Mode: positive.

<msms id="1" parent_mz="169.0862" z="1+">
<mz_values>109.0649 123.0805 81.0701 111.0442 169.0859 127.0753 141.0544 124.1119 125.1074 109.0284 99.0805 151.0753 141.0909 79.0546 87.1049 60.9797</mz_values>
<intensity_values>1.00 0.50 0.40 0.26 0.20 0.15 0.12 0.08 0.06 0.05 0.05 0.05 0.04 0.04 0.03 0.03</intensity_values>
<annotation>"C7H9O+ (C2H4O2 lost)" "C8H11O+ (CH2O2 lost)" "C6H9+ (C3H4O3 lost)" "C6H7O2+ (C3H6O lost)" "C9H13O3+ (precursor)" "C7H11O2+ (C2H2O lost)" "C7H9O3+ (C2H4 lost)" "" "" "C6H5O2+ (C3H8O lost)" "C6H11O+ (C3H2O2 lost)" "C9H11O2+ (H2O lost)" "C8H13O2+ (CO lost)" "" "" ""</annotation>
</msms>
Likely formula C9H12O3 ([M+H]+, ion C9H13O3+). Estimated probability 0.79. It comes off at 140 s.
Chance of each structure for C9H12O3 [M+H]+: 0.24 3-methyl-2-(3-oxobutyl)-2H-furan-5-one, CC(=O)CCC1OC(=O)C=C1C | 0.08 CC(=O)CCC1=C(C)COC1=O (in silico) | 0.05 3,5-dimethyl-5-(2-oxopropyl)furan-2-one, CC(=O)CC1(C)C=C(C)C(=O)O1 | 0.03 2-(3-oxobutyl)cyclopentane-1,3-dione, CC(=O)CCC1C(=O)CCC1=O | 0.60 something else

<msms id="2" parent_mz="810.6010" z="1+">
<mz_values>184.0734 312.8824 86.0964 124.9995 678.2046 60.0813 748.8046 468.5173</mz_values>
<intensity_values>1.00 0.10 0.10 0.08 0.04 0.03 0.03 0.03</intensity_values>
<annotation>"C5H15NO4P+" "" "C5H12N+" "C2H6O4P+" "" "" "" ""</annotation>
</msms>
Lipid: PC 38:4 (C46H84NO8P, [M+H]+). It comes off at 313 s.

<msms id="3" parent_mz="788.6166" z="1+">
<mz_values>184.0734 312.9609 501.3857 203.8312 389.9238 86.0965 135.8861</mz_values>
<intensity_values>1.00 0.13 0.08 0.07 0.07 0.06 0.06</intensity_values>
<annotation>"C5H15NO4P+" "" "" "" "" "C5H12N+" ""</annotation>
</msms>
[M+H]+ of PC 36:1, C44H86NO8P (rule-based lipid annotation). It comes off at 353 s.

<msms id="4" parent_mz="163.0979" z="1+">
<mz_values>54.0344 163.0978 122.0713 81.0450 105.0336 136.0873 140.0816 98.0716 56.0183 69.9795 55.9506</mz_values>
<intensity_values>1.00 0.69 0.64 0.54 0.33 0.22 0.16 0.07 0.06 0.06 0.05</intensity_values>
<annotation>"C3H4N+" "C8H11N4+ (precursor)" "C6H8N3+ (C2H3N lost)" "C4H5N2+ (C4H6N2 lost)" "" "C7H10N3+ (HCN lost)" "" "C4H8N3+ (C4H3N lost)" "" "" ""</annotation>
</msms>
The ion is C8H11N4+. Estimated probability 1.00. It comes off at 458 s.

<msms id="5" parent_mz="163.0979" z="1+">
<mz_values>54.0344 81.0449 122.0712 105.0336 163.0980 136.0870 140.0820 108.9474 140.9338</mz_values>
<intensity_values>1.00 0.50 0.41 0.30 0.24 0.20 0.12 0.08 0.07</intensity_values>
<annotation>"C3H4N+" "C4H5N2+ (C4H6N2 lost)" "C6H8N3+ (C2H3N lost)" "" "C8H11N4+ (precursor)" "C7H10N3+ (HCN lost)" "" "" ""</annotation>
</msms>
The ion is C8H11N4+. Estimated probability 1.00. It comes off at 542 s.

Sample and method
Mass spectrometer: Q Exactive
Sample: run type: blank
Data set: 05122022 Osteoarthritis plasma
Tags: plasma, arthritis
Repository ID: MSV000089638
